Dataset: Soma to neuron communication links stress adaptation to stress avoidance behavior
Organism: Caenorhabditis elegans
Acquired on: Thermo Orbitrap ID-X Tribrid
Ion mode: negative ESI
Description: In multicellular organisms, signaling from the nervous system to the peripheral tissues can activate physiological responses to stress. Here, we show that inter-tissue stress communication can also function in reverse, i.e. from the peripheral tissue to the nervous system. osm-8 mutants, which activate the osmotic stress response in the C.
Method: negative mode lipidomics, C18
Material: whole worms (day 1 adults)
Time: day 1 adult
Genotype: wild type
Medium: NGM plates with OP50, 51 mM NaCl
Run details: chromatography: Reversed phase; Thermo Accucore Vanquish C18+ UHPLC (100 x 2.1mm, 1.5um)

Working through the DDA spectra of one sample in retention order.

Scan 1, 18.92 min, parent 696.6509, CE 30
225.2223:3 349.3474:5[C24H45O-] 367.3582:4 392.3898:21[C26H50NO-] 408.3845:4[C26H50NO2-] 588.6095:7[C40H78NO-] 604.6042:9[C40H78NO2-] 636.6300:100[C41H82NO3-] 637.6335:15 696.6514:15[precursor]
Result: Composition C43H86NO5-; not identified further. Likely class: Sphingolipids.

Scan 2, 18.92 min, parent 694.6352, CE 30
223.2067:8[C15H27O-] 230.8949:6 249.2220:9[C17H29O-] 253.2185:15 281.2506:11 367.3541:11 392.3904:33[C26H50NO-] 604.6030:15[C40H78NO2-] 634.6146:100[C41H80NO3-] 635.6158:16
Result: Lipid Cer 41:1;O2 (C41H81NO3, [M+CH3COO]-); chains and positions are not fixed.

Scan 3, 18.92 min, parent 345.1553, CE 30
59.0138:100[C2H3O2-] 62.0796:18 66.9462:16 87.0088:28[C3H3O3-] 97.0663:21[C6H9O-] 345.1551:36[precursor]
Result: Tentative composition C16H25O8-.

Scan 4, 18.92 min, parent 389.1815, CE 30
59.0138:100[C2H3O2-]
Result: Composition C18H29O9-; not identified further.

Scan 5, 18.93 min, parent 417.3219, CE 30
59.0138:100[C2H3O2-] 61.9883:8 202.2431:8 317.7076:8
Result: Composition C23H45O6-; not identified further.

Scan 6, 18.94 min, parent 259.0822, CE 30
57.0349:25[C3H5O-] 59.0139:72[C2H3O2-] 87.0084:100[C3H3O3-] 99.0459:28[C5H7O2-] 113.0605:25[C6H9O2-] 116.9439:23 143.0717:28[C7H11O3-] 259.0836:46[precursor]
Result: Composition C11H15O7-; not identified further.

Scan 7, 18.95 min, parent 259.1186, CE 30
59.0139:44[C2H3O2-] 61.0581:14 73.0294:20[C3H5O2-] 87.0087:71[C3H3O3-] 111.0816:22[C7H11O-] 259.1194:100[precursor]
Result: Composition C12H19O6-; not identified further.
Structure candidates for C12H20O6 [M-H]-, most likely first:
- 8-[(2S,4S)-2,4-dihydroxy-3-oxooxolan-2-yl]octanoic acid, O=C(O)CCCCCCCC1(O)OCC(O)C1=O: 0.09
- O=C(C(O)C1CCCCC1)C1OC(O)C(O)C1O: 0.03
- something else: 0.88

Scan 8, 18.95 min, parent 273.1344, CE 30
59.0141:56[C2H3O2-] 87.0090:75[C3H3O3-] 213.0779:70[C10H13O5-] 273.1360:100[precursor]
Result: Composition C13H21O6-; not identified further.

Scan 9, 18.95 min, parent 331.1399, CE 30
59.0138:100[C2H3O2-] 87.0096:11[C3H3O3-] 99.0448:13[C5H7O2-] 190.1477:11 260.1838:11 271.1182:22[C13H19O6-]
Result: Composition C15H23O8-; not identified further.

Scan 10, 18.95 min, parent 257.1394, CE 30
59.0139:37[C2H3O2-] 83.0499:33[C5H7O-] 87.0089:47[C3H3O3-] 93.9673:25 153.0926:40[C9H13O2-] 195.1030:28[C11H15O3-] 257.1407:100[precursor]
Result: Composition C13H21O5-; not identified further.

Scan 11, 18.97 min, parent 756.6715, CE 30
85.9745:3 242.7886:3 281.2494:4 283.2680:3 301.7037:4 369.3392:8 383.3491:4 412.3797:5[C25H50NO3-] 426.4010:5 438.3989:4 480.9201:3 696.6517:100[C43H86NO5-] 696.7686:3 697.6559:18
Result: C45H90NO7-; most likely C43H87NO5 as [M+CH3COO]-. No structure assigned.

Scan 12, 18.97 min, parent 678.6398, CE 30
223.2068:3[C15H27O-] 225.2226:1[C15H29O-] 236.2385:2[C16H30N-] 249.2221:2[C17H29O-] 252.2330:1[C16H30NO-] 254.2488:7[C16H32NO-] 266.2486:2[C17H32NO-] 276.2338:1[C18H30NO-] 284.2597:3[C17H34NO2-] 365.3787:10[C25H49O-] 366.3814:1 393.3738:4[C26H49O2-] 395.3899:1[C26H51O2-] 410.4002:3[C26H52NO2-] 411.3846:6[C26H51O3-] 418.4055:2[C28H52NO-] 436.4160:13[C28H54NO2-] 437.4205:1 452.4111:6[C28H54NO3-] 453.4165:1 454.4276:2[C28H56NO3-] 630.6196:9[C42H80NO2-] 631.6272:1 646.6141:3[C42H80NO3-] 647.6154:1 648.6298:2[C42H82NO3-] 660.6311:5[C43H82NO3-] 661.6312:1 678.6408:100[precursor]
Result: Composition C43H84NO4-; not identified further.
